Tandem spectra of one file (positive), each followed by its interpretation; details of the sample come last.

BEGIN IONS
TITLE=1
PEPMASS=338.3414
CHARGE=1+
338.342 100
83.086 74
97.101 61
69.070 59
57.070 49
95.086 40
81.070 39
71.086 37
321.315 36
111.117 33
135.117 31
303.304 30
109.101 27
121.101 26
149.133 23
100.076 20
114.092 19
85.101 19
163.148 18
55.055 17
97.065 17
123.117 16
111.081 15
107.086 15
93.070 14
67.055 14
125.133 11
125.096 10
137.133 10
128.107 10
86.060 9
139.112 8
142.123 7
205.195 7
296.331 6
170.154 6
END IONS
The ion is C22H44NO+. (p = 1.00). Retention time: 5.8 min.

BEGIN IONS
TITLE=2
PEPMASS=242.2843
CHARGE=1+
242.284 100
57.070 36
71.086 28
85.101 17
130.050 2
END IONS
The ion is C16H36N+. May be an in-source fragment. (p = 1.00). Retention time: 5.7 min.

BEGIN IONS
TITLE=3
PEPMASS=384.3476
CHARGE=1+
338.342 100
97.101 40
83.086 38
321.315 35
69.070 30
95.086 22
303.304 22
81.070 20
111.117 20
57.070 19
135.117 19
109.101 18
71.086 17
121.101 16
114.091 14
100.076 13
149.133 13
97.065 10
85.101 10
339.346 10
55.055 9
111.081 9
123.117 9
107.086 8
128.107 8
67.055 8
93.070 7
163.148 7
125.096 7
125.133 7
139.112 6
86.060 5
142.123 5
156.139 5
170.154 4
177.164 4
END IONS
Peaks explained: 338.342 C22H44NO+, 97.101 C7H13+, 83.086 C6H11+. Likely formula C23H45NO3 ([M+H]+, ion C23H46NO3+). (p = 0.96). Retention time: 5.8 min.
Structure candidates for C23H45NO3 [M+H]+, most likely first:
23-amino-23-oxotricosanoic acid, NC(=O)CCCCCCCCCCCCCCCCCCCCCC(=O)O: 14%
other: 86%

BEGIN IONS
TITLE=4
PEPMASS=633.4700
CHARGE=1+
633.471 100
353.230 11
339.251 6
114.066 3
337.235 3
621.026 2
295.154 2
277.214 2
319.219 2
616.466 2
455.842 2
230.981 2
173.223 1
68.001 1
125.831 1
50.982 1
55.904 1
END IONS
Not annotated. Retention time: 5.8 min.

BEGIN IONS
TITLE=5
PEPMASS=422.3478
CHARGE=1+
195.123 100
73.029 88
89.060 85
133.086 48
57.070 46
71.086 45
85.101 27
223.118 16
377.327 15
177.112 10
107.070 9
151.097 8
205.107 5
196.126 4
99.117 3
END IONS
Peaks explained: 195.123 C8H19O5+, 73.029 C3H5O2+, 57.070 C4H9+. Likely formula C22H44O6 ([M+NH4]+, ion C22H48NO6+). (p = 0.94). Retention time: 5.7 min.
Structure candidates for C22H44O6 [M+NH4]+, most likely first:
CCCCCCCCCCCCCOCCOCCOCCOCCOC=O (in silico): 20%
other: 80%

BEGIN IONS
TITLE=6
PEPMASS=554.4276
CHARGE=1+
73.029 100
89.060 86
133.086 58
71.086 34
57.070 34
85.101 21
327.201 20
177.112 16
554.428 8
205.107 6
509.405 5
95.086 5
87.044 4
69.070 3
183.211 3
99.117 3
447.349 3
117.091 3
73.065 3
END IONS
Fragment formulas: 89.060 C4H9O2+, 73.029 C3H5O2+. Likely formula C28H56O9 ([M+NH4]+, ion C28H60NO9+). (p = 0.97). Retention time: 5.7 min.
Structure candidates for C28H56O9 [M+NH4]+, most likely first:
CCCCCCCCCCCCCC(=O)OCCOCCOCCOCCOCCOCCOCCO: 15%
other: 85%

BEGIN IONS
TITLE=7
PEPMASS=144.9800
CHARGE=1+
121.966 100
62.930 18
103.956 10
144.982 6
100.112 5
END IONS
Unknown. Retention time: 5.7 min.

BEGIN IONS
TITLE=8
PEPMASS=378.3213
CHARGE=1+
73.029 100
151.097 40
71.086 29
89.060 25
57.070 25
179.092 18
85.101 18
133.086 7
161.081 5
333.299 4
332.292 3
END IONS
Assigned ions: 151.097 C6H15O4+, 73.029 C3H5O2+, 71.086 C5H11+. Likely formula C20H40O5 ([M+NH4]+, ion C20H44NO5+). (p = 0.97). Retention time: 5.8 min.
Structure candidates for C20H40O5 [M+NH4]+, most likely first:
CCCCCCCCCCCCCOCCOCCOCCOC=O (in silico): 17%
other: 83%

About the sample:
Species: Homo sapiens
Instrument: Q Exactive
Run details: extract: methanol; method: C18 positive ESI, Q Exactive; material: urine; clinical group: healthy
Data set: Amerindians UrbanizationGradient
